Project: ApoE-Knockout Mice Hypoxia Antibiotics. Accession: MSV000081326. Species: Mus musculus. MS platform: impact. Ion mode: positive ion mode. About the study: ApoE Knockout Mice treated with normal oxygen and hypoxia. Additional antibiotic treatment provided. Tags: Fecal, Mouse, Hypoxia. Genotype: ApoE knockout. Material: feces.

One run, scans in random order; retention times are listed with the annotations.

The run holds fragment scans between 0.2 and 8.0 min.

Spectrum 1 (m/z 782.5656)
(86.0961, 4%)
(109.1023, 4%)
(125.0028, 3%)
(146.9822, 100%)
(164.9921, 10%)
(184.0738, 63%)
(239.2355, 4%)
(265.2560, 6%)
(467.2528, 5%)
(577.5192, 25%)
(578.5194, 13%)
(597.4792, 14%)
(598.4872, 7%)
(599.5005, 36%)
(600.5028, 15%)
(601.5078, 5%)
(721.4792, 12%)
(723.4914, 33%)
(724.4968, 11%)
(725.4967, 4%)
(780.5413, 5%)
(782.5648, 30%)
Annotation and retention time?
Likely formula C42H82NO8P ([M+Na]+, ion C42H82NNaO8P+). Likely class: Glycerophospholipids. Elutes at 338 s.
Peak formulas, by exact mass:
- 109.1023: C8H13+
- 146.9822: C2H5NaO4P+
- 164.9921: C2H7NaO5P+
- 467.2528: C23H41NaO6P+
- 723.4914: C39H73NaO8P+ (loss of C3H9N)
- 782.5648: C42H82NNaO8P+ (precursor)

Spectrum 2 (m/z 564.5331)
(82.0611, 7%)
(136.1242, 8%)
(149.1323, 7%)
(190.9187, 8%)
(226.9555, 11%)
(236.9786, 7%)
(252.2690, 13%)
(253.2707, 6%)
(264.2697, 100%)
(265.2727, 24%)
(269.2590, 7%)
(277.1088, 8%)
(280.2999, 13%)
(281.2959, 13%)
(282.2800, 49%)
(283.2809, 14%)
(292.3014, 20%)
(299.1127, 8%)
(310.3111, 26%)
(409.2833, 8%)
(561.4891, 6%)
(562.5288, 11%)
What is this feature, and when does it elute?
[M+H]+ of Cer 18:1;O2/18:1, C36H69NO3 (rule-based lipid annotation). Double-bond positions are not determined. Elutes at 452 s.
Peak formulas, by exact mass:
- 149.1323: C11H17+
- 252.2690: C17H34N+
- 264.2697: C18H34N+
- 280.2999: C19H38N+
- 282.2800: C18H36NO+
- 292.3014: C20H38N+
- 310.3111: C20H40NO+

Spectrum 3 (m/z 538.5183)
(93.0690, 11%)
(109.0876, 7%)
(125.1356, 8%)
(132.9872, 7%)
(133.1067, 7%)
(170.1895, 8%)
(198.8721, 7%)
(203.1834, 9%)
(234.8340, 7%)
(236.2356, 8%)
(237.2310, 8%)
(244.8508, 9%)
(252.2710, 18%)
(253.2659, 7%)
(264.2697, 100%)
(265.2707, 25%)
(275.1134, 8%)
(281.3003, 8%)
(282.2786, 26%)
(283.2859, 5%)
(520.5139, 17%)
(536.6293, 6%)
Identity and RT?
Level 3: Cer 18:1;O2/16:0 | C34H67NO3 | [M+H]+. Double-bond positions are not determined. Elutes at 443 s.
Peak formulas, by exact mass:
- 93.0690: C7H9+
- 170.1895: C11H24N+
- 264.2697: C18H34N+
- 282.2786: C18H36NO+

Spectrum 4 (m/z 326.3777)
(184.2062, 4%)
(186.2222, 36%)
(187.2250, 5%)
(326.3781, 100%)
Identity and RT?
[M]+ of C22H48N: Didecyl-dimethylammonium, CCCCCCCCCC[N+](C)(C)CCCCCCCCCC, or an isomer much like it. Likely class: Organonitrogen compounds. Elutes at 267 s.
Peak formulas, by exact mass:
- 184.2062: C12H26N+ (loss of C10H22)
- 186.2222: C12H28N+ (loss of C10H20)
- 326.3781: C22H48N+ (precursor)
Ranked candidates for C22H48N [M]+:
- Didecyl-dimethylammonium, CCCCCCCCCC[N+](C)(C)CCCCCCCCCC 48%
- not listed 52%

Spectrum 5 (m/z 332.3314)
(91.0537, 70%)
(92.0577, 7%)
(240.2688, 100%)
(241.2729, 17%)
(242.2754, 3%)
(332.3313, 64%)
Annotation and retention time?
[M]+ of C23H42N: Benzyl-dimethyl-tetradecylammonium, CCCCCCCCCCCCCC[N+](C)(C)Cc1ccccc1, or an isomer much like it. Elutes at 247 s.
Peak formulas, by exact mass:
- 91.0537: C7H7+
- 240.2688: C16H34N+ (loss of C7H8)
- 332.3313: C23H42N+ (precursor)
Ranked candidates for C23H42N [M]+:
- Benzyl-dimethyl-tetradecylammonium, CCCCCCCCCCCCCC[N+](C)(C)Cc1ccccc1 97%
- not listed 3%

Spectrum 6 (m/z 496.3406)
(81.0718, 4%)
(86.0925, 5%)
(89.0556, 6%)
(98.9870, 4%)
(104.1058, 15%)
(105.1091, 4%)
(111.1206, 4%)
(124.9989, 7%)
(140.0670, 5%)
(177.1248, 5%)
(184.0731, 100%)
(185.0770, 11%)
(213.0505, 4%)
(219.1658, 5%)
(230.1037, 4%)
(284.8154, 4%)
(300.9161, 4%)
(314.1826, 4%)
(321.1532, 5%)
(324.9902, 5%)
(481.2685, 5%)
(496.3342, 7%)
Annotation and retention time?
Fragments are those of a lysophosphatidylcholine. Mass fits LPC 16:0, C24H50NO7P, as [M+H]+. Elutes at 272 s.
Peak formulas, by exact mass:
- 124.9989: C2H6O4P+
- 184.0731: C5H15NO4P+

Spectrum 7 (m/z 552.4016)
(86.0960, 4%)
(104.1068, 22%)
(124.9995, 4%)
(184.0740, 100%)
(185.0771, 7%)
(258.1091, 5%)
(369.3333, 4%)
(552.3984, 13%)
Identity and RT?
Level 3: LPC 20:0 | C28H58NO7P | [M+H]+. Elutes at 274 s.
Peak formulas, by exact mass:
- 86.0960: C5H12N+
- 104.1068: C5H14NO+
- 124.9995: C2H6O4P+
- 184.0740: C5H15NO4P+
- 258.1091: C8H21NO6P+
- 552.3984: C28H59NO7P+ (precursor)

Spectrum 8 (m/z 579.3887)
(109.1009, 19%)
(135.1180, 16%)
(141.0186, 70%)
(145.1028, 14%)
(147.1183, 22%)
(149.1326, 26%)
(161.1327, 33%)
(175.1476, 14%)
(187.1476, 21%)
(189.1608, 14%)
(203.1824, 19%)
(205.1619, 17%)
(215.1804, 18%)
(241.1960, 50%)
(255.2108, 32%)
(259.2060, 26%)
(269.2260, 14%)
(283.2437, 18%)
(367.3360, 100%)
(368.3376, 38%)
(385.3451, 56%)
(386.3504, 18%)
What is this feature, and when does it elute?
Composition C33H55O8+; not identified further. Likely class: Steroids and steroid derivatives. Elutes at 235 s.
Peak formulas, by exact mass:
- 109.1009: C8H13+
- 141.0186: C6H5O4+
- 149.1326: C11H17+
- 161.1327: C12H17+
- 175.1476: C13H19+
- 187.1476: C14H19+
- 215.1804: C16H23+
- 241.1960: C18H25+
- 255.2108: C19H27+
- 259.2060: C18H27O+
- 269.2260: C20H29+
- 283.2437: C21H31+
- 367.3360: C27H43+
- 385.3451: C27H45O+ (loss of C6H10O7)

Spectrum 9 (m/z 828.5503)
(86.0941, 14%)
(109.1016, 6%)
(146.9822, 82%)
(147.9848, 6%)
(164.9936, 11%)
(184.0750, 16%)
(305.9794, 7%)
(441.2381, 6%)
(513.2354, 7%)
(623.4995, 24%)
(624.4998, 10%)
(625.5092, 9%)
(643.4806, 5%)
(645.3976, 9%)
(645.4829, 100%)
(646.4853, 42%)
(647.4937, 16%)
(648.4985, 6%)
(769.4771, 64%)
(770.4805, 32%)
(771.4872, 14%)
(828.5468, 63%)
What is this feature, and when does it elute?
Composition C46H80NNaO8P+; not identified further. Likely class: Glycerophospholipids. Elutes at 372 s.
Peak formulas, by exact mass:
- 109.1016: C8H13+
- 146.9822: C2H5NaO4P+
- 184.0750: C12H10NO+
- 513.2354: C27H39NaO6P+
- 643.4806: C38H69NaO4P+ (loss of C8H11NO4)
- 769.4771: C43H71NaO8P+ (loss of C3H9N)
- 828.5468: C46H80NNaO8P+ (precursor)

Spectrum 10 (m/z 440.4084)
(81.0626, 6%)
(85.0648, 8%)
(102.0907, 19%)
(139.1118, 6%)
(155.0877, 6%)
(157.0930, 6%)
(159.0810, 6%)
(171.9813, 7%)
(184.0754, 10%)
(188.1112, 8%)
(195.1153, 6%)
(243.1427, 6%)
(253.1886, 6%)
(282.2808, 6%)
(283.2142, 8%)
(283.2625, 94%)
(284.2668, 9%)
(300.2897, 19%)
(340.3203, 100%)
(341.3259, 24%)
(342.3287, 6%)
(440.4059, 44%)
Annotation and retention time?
Likely formula C27H53NO3 ([M+H]+, ion C27H54NO3+). Likely class: Fatty Acyls. Elutes at 260 s.
Peak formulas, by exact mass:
- 85.0648: C5H9O+
- 102.0907: C5H12NO+
- 139.1118: C9H15O+
- 282.2808: C18H36NO+ (loss of C9H18O2)
- 283.2625: C18H35O2+ (loss of C9H19NO)
- 300.2897: C18H38NO2+ (loss of C9H16O)
- 340.3203: C21H42NO2+ (loss of C6H12O)
- 440.4059: C27H54NO3+ (precursor)
Ranked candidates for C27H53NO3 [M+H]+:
- CCCCCCCCCCCCCCCC(=O)OCCN1C(C)(C)CC(O)CC1(C)C (in silico) 21%
- not listed 79%

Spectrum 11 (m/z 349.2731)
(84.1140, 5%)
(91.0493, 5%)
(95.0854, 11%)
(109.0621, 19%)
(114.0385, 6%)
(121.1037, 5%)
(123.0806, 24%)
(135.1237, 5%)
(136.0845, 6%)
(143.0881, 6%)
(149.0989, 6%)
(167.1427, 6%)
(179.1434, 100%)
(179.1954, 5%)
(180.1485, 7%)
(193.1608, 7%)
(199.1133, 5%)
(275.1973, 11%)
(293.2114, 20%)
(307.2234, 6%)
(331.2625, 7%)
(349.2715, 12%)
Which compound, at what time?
Composition C22H37O3+; not identified further. Elutes at 270 s.
Peak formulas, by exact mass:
- 95.0854: C7H11+
- 123.0806: C8H11O+
- 167.1427: C11H19O+ (loss of C11H18O2)
- 179.1434: C12H19O+ (loss of C10H18O2)
- 293.2114: C18H29O3+ (loss of C4H8)
- 331.2625: C22H35O2+ (loss of H2O)
- 349.2715: C22H37O3+ (precursor)
Ranked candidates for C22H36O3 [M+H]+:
- CCCC=Cc1oc(CCCCCCCCCCC(=O)O)c(C)c1C 20%
- 12,15-Epoxy-13,14-dimethyleicosa-10,12,14-trienoic acid, CCCCCc1oc(C=CCCCCCCCCC(=O)O)c(C)c1C 17%
- not listed 63%

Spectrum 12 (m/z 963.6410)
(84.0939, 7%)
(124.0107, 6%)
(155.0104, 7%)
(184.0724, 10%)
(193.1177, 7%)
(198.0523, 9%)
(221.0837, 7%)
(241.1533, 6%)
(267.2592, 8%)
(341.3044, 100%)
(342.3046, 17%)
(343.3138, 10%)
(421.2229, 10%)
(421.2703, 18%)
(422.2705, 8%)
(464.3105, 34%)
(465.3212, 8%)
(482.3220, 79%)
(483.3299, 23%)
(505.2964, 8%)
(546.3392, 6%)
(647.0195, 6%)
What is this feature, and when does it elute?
Composition C46H97N2O14P2+; not identified further. Likely class: Glycerophospholipids. Elutes at 255 s.
Peak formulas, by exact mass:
- 155.0104: C3H8O5P+
- 184.0724: C5H15NO4P+
- 193.1177: C7H17N2O4+
- 198.0523: C5H13NO5P+
- 341.3044: C21H41O3+
- 422.2705: C27H36NO3+
- 465.3212: C27H45O6+
- 482.3220: C23H49NO7P+
- 546.3392: C24H53NO10P+

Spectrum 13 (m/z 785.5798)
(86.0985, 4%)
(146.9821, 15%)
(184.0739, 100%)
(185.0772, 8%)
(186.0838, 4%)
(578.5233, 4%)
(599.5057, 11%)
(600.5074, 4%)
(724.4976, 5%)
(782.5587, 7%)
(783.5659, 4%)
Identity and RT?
Composition C43H82N2O8P+; not identified further. Another ion of the same compound would help confirm this. Elutes at 408 s.
Peak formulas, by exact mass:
- 184.0739: C5H15NO4P+
- 599.5057: C39H67O4+ (loss of C4H15N2O4P)

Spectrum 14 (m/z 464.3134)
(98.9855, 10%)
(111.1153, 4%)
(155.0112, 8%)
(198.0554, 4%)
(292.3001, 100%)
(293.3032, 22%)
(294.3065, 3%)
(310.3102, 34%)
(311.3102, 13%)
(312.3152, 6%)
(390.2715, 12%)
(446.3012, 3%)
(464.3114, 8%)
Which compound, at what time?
Likely formula C23H46NO6P ([M+H]+, ion C23H47NO6P+). Likely class: Glycerophospholipids. Elutes at 234 s.
Peak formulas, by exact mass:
- 155.0112: C3H8O5P+
- 292.3001: C20H38N+ (loss of C3H9O6P)
- 310.3102: C20H40NO+ (loss of C3H7O5P)
- 464.3114: C23H47NO6P+ (precursor)
Ranked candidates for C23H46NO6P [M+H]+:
- CCCCCC=CCC=CCCCCCCCCNCCOP(=O)(O)OCC(O)CO (in silico) 14%
- not listed 86%

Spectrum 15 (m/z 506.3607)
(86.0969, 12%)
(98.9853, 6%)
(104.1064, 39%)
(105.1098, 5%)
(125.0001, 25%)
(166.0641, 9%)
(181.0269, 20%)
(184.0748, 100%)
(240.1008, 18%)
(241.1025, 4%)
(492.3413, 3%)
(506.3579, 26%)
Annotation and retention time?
Lipid LPC O-18:2 (C26H52NO6P, [M+H]+); chains and positions are not fixed. Elutes at 240 s.
Peak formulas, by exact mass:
- 86.0969: C5H12N+
- 104.1064: C5H14NO+
- 125.0001: C2H6O4P+
- 181.0269: C5H10O5P+
- 184.0748: C12H10NO+
- 506.3579: C26H53NO6P+ (precursor)

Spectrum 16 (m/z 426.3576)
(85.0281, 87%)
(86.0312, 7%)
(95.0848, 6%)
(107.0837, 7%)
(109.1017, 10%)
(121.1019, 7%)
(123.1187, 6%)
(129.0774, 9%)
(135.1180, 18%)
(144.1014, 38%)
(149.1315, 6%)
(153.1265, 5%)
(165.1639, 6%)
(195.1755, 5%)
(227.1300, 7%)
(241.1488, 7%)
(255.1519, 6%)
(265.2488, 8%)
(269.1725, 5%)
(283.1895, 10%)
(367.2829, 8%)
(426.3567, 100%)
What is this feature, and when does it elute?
Lipid: CAR 18:1 (C25H47NO4, [M+H]+). Elutes at 245 s.
Peak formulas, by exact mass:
- 85.0281: C4H5O2+
- 95.0848: C7H11+
- 109.1017: C8H13+
- 121.1019: C9H13+
- 144.1014: C7H14NO2+
- 153.1265: C10H17O+
- 165.1639: C12H21+
- 195.1755: C13H23O+
- 283.1895: C16H27O4+ (loss of C9H21N)
- 367.2829: C22H39O4+ (loss of C3H9N)
- 426.3567: C25H48NO4+ (precursor)

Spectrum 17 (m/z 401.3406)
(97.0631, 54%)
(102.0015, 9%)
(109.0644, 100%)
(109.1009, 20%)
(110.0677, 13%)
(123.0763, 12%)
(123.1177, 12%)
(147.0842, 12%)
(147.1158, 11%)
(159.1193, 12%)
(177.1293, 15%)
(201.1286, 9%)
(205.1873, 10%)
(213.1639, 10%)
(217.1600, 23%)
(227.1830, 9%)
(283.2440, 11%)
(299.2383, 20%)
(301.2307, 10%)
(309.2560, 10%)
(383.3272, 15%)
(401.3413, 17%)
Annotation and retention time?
Composition C27H45O2+; not identified further. Likely class: Steroids and steroid derivatives. Elutes at 344 s.
Peak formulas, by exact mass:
- 109.0644: C7H9O+
- 109.1009: C8H13+
- 123.1177: C9H15+
- 201.1286: C14H17O+
- 213.1639: C16H21+ (loss of C11H24O2)
- 217.1600: C15H21O+ (loss of C12H24O)
- 283.2440: C21H31+ (loss of C6H14O2)
- 299.2383: C21H31O+ (loss of C6H14O)
- 401.3413: C27H45O2+ (precursor)
Ranked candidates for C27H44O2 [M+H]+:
- 7-alpha-hydroxy-4-cholesten-3-one, CC(C)CCCC(C)C1CCC2C3C(O)CC4=CC(=O)CCC4(C)C3CCC12C 10%
- CC(C)CCC(O)C(C)C1CCC2C3CCC4=CC(=O)CCC4(C)C3CCC12C 7%
- 12alpha-Hydroxycholest-4-en-3-one, CC(C)CCCC(C)C1CCC2C3CCC4=CC(=O)CCC4(C)C3CC(O)C12C 7%
- CC(C)CC(O)CC(C)C1CCC2C3CCC4=CC(=O)CCC4(C)C3CCC12C 6%
- not listed 70%

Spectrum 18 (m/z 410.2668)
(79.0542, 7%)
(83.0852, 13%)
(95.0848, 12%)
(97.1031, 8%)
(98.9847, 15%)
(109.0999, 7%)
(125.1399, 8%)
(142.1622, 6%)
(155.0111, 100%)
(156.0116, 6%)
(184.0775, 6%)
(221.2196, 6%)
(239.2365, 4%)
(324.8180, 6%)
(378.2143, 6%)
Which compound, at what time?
Composition C19H41NO6P+; not identified further. Elutes at 281 s.
Peak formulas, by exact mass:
- 79.0542: C6H7+
- 83.0852: C6H11+
- 95.0848: C7H11+
- 98.9847: H4O4P+
- 155.0111: C3H8O5P+

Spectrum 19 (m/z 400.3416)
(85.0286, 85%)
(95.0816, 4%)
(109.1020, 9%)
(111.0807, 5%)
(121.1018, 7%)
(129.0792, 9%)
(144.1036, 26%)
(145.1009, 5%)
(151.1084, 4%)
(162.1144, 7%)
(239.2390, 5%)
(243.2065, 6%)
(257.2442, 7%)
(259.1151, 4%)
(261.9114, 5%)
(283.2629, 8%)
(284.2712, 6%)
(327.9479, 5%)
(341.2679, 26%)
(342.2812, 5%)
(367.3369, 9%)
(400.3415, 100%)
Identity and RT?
Composition C23H46NO4+; not identified further. Likely class: Fatty Acyls. Elutes at 234 s.
Peak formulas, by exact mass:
- 85.0286: C4H5O2+
- 109.1020: C8H13+
- 111.0807: C7H11O+
- 121.1018: C9H13+
- 145.1009: C11H13+
- 283.2629: C18H35O2+ (loss of C5H11NO2)
- 341.2679: C20H37O4+ (loss of C3H9N)
- 400.3415: C23H46NO4+ (precursor)

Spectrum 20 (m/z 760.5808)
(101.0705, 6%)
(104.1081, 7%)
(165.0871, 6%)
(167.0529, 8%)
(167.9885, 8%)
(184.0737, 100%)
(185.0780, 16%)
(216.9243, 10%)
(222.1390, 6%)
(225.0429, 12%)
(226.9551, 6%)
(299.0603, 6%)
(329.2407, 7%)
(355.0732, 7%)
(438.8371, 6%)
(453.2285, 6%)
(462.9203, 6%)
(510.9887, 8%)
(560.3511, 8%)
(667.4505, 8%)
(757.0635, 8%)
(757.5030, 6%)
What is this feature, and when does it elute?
phosphatidylcholine; PC 34:1; C42H82NO8P; [M+H]+. Sum composition; the individual chains are not resolved. Elutes at 474 s.
Peak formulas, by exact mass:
- 104.1081: C5H14NO+
- 184.0737: C5H15NO4P+

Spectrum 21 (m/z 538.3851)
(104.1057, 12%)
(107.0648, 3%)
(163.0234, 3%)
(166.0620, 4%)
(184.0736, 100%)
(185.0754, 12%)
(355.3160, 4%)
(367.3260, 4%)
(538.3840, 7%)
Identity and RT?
[M+H]+ of LPC 19:0, C27H56NO7P (rule-based lipid annotation). Branching and the place of the chain on the backbone are not determined. Elutes at 280 s.
Peak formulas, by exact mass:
- 166.0620: C5H13NO3P+
- 184.0736: C5H15NO4P+
- 538.3840: C27H57NO7P+ (precursor)

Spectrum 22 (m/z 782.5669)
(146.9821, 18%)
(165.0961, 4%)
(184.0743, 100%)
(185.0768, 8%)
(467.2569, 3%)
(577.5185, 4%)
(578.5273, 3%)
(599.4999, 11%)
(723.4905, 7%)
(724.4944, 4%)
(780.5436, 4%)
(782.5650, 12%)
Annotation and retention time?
Composition C42H82NNaO8P+; not identified further. Likely class: Glycerophospholipids. Elutes at 418 s.
Peak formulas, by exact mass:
- 146.9821: C2H5NaO4P+
- 599.4999: C37H68NaO4+ (loss of C5H14NO4P)
- 723.4905: C39H73NaO8P+ (loss of C3H9N)
- 782.5650: C42H82NNaO8P+ (precursor)

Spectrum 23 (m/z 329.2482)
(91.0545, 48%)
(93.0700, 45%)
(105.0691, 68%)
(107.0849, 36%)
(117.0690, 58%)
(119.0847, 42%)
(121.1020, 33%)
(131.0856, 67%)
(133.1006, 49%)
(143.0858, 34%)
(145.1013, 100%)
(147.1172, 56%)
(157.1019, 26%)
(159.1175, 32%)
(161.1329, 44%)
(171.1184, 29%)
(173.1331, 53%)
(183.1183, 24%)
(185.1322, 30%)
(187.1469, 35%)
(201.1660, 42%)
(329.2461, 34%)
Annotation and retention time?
Level 3: C22H32O2 | [M+H]+ | FA 22:6 or isomer. Double-bond position and branching are not determined. (fatty acid). Elutes at 324 s.
Peak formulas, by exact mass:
- 91.0545: C7H7+
- 93.0700: C7H9+
- 105.0691: C8H9+
- 107.0849: C8H11+
- 117.0690: C9H9+
- 119.0847: C9H11+
- 121.1020: C9H13+
- 131.0856: C10H11+ (loss of C12H22O2)
- 133.1006: C10H13+ (loss of C12H20O2)
- 143.0858: C11H11+ (loss of C11H22O2)
- 145.1013: C11H13+ (loss of C11H20O2)
- 147.1172: C11H15+ (loss of C11H18O2)
- 157.1019: C12H13+ (loss of C10H20O2)
- 159.1175: C12H15+ (loss of C10H18O2)
- 161.1329: C12H17+ (loss of C10H16O2)
- 173.1331: C13H17+ (loss of C9H16O2)
- 185.1322: C14H17+ (loss of C8H16O2)
- 329.2461: C22H33O2+ (precursor)
